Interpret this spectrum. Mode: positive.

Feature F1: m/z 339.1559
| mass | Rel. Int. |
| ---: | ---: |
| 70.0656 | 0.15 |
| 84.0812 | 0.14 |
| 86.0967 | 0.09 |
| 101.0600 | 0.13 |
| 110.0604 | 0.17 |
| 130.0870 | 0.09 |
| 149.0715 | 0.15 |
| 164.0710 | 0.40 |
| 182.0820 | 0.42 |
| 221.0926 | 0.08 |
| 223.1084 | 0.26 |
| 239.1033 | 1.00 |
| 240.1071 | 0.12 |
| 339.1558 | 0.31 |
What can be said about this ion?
Ion C16H23N2O6+; neutral C16H22N2O6, RDBE 7; structure open. Elutes at 1.9 min.
Peak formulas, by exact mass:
70.0656 = C4H8N+
84.0812 = C5H10N+
86.0967 = C5H12N+
101.0600 = C5H9O2+
110.0604 = C6H8NO+
130.0870 = C6H12NO2+
149.0715 = C8H9N2O+
164.0710 = C9H10NO2+
182.0820 = C9H12NO3+
221.0926 = C11H13N2O3+
223.1084 = C11H15N2O3+
239.1033 = C11H15N2O4+
339.1558 = C16H23N2O6+ precursor

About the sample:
Species: Homo sapiens
MS platform: Q Exactive
Run details: extract: methanol-water (1:1); material: feces; treatment: vegan diet; material form: lyophilized; method: Q Exactive, C18 reverse phase, positive mode
Data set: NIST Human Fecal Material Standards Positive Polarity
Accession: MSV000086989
